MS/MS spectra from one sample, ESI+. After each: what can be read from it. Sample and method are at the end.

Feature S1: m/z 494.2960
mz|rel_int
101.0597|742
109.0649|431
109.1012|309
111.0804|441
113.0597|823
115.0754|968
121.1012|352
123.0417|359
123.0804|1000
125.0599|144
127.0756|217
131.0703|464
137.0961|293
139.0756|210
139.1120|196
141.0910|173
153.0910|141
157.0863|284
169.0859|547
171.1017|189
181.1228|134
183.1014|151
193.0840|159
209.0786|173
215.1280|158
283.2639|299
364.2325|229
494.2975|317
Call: Ion formula C23H44NO10+; adduct and structure open. (p = 0.91). RT 8.5 min.
Fragment ions: 101.0597 C5H9O2+; 109.0649 C7H9O+; 109.1012 C8H13+; 111.0804 C7H11O+; 113.0597 C6H9O2+; 115.0754 C6H11O2+; 121.1012 C9H13+; 123.0804 C8H11O+; 125.0599 C7H9O2+; 127.0756 C7H11O2+; 131.0703 C6H11O3+; 137.0961 C9H13O+; 139.0756 C8H11O2+; 139.1120 C9H15O+; 141.0910 C8H13O2+; 153.0910 C9H13O2+; 157.0863 C8H13O3+; 169.0859 C9H13O3+; 171.1017 C9H15O3+; 181.1228 C11H17O2+; 183.1014 C10H15O3+; 215.1280 C11H19O4+; 283.2639 C18H35O2+; 364.2325 C17H34NO7+; 494.2975 C23H44NO10+ (precursor)

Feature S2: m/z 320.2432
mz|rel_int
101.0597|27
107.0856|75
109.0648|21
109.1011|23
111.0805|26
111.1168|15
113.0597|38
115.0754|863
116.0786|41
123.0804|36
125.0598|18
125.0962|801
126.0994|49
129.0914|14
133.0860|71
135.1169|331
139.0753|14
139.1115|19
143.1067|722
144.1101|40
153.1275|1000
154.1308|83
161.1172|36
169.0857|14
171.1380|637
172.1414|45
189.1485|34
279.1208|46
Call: Ion C16H34NO5+, likely [M+NH4]+ of C16H30O5; structure open. (p = 0.98). RT 7.0 min.
Fragment ions: 107.0856 C8H11+; 115.0754 C6H11O2+; 125.0962 C8H13O+; 133.0860 C6H13O3+; 135.1169 C10H15+; 143.1067 C8H15O2+; 153.1275 C10H17O+; 171.1380 C10H19O2+
Ranked candidates for C16H30O5 [M+NH4]+: 3-(3-hydroxydecanoyloxy)hexanoic acid, CCCCCCCC(O)CC(=O)OC(CCC)CC(=O)O: 18%; 3-(3-hydroxyhexanoyloxy)decanoic acid, CCCCCCCC(CC(=O)O)OC(=O)CC(O)CCC: 10%; CC(CCCCCCCC(=O)O)OC1CCC(O)C(C)O1 (in silico): 3%; none of these: 69%

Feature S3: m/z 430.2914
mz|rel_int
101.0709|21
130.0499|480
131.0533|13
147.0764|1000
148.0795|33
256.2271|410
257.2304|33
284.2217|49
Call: Ion C21H40N3O6+, likely [M+H]+ of C21H39N3O6; structure open. (p = 0.92). RT 5.1 min.
Fragment ions: 130.0499 C5H8NO3+; 147.0764 C5H11N2O3+; 256.2271 C15H30NO2+; 284.2217 C16H30NO3+
Ranked candidates for C21H39N3O6 [M+H]+: CCCCCCCC(O)CC(=O)NC(CC(C)C)C(=O)NC(CCC(N)=O)C(=O)O: 30%; CCCCCCCC(O)CC(=O)NC(C(=O)NC(CCC(N)=O)C(=O)O)C(C)CC (in silico): 6%; none of these: 64%

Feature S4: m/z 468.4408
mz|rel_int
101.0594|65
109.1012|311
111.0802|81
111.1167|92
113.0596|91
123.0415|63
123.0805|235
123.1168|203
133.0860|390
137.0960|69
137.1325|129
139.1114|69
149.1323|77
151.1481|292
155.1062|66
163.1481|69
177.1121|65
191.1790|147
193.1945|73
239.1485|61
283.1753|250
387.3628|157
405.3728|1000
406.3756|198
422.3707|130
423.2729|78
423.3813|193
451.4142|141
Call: Ion formula C29H58NO3+; adduct and structure open. (p = 0.98). RT 8.6 min.
Fragment ions: 101.0594 C5H9O2+; 109.1012 C8H13+; 111.0802 C7H11O+; 111.1167 C8H15+; 113.0596 C6H9O2+; 123.0805 C8H11O+; 123.1168 C9H15+; 137.0960 C9H13O+; 137.1325 C10H17+; 139.1114 C9H15O+; 149.1323 C11H17+; 151.1481 C11H19+; 155.1062 C9H15O2+; 163.1481 C12H19+; 191.1790 C14H23+; 193.1945 C14H25+; 387.3628 C27H47O+ (loss of C2H11NO2); 405.3728 C27H49O2+ (loss of C2H9NO); 451.4142 C29H55O3+ (loss of NH3)

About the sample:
Sample origin: Pseudomonas sp. OV286
Instrument: Q Exactive
Study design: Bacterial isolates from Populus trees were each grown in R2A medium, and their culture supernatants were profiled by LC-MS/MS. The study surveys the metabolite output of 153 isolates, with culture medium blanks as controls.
This injection: medium: R2A; extract: methanol-water (1:1); method: C18 reverse phase, positive mode, Q Exactive; strain: Pseudomonas sp. OV286; material: culture supernatant
Title: Populus trees 153 microbial isolates
